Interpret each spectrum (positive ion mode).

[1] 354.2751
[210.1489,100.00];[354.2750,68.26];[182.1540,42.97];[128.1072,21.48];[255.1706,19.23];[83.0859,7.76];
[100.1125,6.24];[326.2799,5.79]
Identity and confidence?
Likely formula C19H35N3O3 ([M+H]+, ion C19H36N3O3+). RT 5.8 min.
Assigned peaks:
83.0859: C6H11+
100.1125: C6H14N+
128.1072: C7H14NO+
182.1540: C11H20NO+
210.1489: C12H20NO2+
255.1706: C13H23N2O3+ (loss of C6H13N)
326.2799: C18H36N3O2+ (loss of CO)
354.2750: C19H36N3O3+ precursor

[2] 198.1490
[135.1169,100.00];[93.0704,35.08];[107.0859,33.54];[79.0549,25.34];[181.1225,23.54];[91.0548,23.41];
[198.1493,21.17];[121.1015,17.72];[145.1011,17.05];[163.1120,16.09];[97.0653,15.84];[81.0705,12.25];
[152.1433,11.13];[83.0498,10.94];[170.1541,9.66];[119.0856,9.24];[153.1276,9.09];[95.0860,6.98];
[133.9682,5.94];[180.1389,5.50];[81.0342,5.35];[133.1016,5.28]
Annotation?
Ion formula C11H20NO2+; adduct and structure open. RT 5.8 min.
Assigned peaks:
79.0549: C6H7+
81.0342: C5H5O+
81.0705: C6H9+
83.0498: C5H7O+
91.0548: C7H7+
93.0704: C7H9+
95.0860: C7H11+
97.0653: C6H9O+
107.0859: C8H11+ (loss of C3H9NO2)
119.0856: C9H11+ (loss of C2H9NO2)
121.1015: C9H13+ (loss of C2H7NO2)
133.1016: C10H13+ (loss of CH7NO2)
135.1169: C10H15+ (loss of CH5NO2)
145.1011: C11H13+ (loss of 2 H2O + NH3)
152.1433: C10H18N+ (loss of CH2O2)
153.1276: C10H17O+ (loss of CH3NO)
163.1120: C11H15O+ (loss of H2O + NH3)
170.1541: C10H20NO+ (loss of CO)
180.1389: C11H18NO+ (loss of H2O)
181.1225: C11H17O2+ (loss of NH3)
198.1493: C11H20NO2+ precursor

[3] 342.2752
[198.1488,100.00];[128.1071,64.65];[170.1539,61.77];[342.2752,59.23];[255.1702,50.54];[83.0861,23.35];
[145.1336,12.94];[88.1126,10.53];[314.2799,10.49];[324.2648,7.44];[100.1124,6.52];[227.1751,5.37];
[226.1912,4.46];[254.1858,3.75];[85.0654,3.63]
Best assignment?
Ion formula C18H36N3O3+; adduct and structure open. RT 5.9 min.
Assigned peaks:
83.0861: C6H11+
88.1126: C5H14N+
100.1124: C6H14N+
128.1071: C7H14NO+
145.1336: C7H17N2O+
170.1539: C10H20NO+
198.1488: C11H20NO2+
226.1912: C12H24N3O+
227.1751: C12H23N2O2+
255.1702: C13H23N2O3+ (loss of C5H13N)
314.2799: C17H36N3O2+ (loss of CO)
324.2648: C18H34N3O2+ (loss of H2O)
342.2752: C18H36N3O3+ precursor

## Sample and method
Source given for the study: environmental samples
MS platform: Q Exactive
Preparation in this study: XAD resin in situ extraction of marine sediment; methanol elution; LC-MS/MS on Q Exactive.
Extract: XAD resin in situ extraction
Material: marine sediment
Title: LC-MS/MS of XAD in situ extraction of marine sediment
